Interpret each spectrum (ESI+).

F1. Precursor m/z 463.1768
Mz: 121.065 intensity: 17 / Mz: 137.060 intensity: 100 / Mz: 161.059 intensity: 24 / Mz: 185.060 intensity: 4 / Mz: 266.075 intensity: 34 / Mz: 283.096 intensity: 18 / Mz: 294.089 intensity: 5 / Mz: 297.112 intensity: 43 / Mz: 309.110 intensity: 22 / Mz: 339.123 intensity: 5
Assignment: No annotation. Retention 2.7 min.

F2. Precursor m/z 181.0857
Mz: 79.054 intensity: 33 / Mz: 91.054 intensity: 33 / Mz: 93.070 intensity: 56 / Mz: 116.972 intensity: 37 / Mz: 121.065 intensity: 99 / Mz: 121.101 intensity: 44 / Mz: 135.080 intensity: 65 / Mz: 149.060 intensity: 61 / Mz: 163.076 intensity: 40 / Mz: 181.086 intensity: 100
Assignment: Fragment formulas: 135.080 C9H11O+, 121.065 C8H9O+. The ion is C10H13O3+. Retention 2.8 min.

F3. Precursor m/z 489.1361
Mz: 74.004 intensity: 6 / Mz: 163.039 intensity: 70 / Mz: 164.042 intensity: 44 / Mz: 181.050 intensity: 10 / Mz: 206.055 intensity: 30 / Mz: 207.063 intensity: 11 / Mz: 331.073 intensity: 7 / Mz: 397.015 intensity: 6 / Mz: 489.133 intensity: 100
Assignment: No confident match or formula. Retention 2.9 min.

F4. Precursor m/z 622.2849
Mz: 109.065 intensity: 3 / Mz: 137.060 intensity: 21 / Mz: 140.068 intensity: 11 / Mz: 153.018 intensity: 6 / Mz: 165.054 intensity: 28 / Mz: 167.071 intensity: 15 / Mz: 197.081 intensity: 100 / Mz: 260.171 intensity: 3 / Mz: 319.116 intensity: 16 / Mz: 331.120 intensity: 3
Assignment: No annotation. Retention 3.0 min.

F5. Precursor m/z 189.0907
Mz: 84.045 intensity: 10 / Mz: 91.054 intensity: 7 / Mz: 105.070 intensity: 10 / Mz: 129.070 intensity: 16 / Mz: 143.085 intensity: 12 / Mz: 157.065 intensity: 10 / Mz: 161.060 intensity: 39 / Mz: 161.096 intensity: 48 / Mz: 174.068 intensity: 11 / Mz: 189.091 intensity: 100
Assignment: Fragment formulas: 161.096 C11H13O+, 161.060 C10H9O2+, 129.070 C10H9+. The ion is C12H13O2+. Retention 3.1 min.

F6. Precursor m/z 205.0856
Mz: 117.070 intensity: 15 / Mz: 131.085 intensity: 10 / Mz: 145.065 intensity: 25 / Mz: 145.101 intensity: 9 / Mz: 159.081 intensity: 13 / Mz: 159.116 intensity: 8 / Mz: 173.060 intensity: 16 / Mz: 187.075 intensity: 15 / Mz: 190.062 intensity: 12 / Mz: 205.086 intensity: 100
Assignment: Fragments: 173.060 C11H9O2+, 145.065 C10H9O+, 117.070 C9H9+. The ion is C12H13O3+. Retention 3.2 min.

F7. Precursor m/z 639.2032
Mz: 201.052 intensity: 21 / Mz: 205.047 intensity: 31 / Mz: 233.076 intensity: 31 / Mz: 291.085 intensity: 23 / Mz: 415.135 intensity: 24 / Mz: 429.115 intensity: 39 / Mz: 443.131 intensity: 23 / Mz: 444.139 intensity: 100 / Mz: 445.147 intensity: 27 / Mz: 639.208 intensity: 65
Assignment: Unknown. Retention 3.3 min.

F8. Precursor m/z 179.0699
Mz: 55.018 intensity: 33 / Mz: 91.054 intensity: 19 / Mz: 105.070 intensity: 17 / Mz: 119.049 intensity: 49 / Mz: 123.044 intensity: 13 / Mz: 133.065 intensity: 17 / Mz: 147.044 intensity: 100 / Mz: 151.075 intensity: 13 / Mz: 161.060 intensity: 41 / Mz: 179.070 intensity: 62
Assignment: Losses: H2O (water) to 161.060, CH4O (methanol) to 147.044. Characteristic ions: 147.044 coumaroyl acylium. [M+H]+ of Coniferyl aldehyde (C10H10O3); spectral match. COc1cc(C=CC=O)ccc1O. Retention 3.3 min.

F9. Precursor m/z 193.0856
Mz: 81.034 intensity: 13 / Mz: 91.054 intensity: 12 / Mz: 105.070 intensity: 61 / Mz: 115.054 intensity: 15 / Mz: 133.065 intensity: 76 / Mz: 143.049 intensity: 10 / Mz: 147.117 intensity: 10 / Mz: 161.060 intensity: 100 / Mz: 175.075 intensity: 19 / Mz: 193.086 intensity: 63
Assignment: Assigned ions: 175.075 C11H11O2+, 161.060 C10H9O2+, 133.065 C9H9O+, 105.070 C8H9+. The ion is C11H13O3+. Retention 3.4 min.

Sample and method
Acquired on: Q Exactive
Preparation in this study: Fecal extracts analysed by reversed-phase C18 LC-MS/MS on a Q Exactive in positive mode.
Run type: medium control
Title: ONR Primary - Rat - fecal
Tags: ONR, Stool, metabolomics, sleep, GNPS
Repository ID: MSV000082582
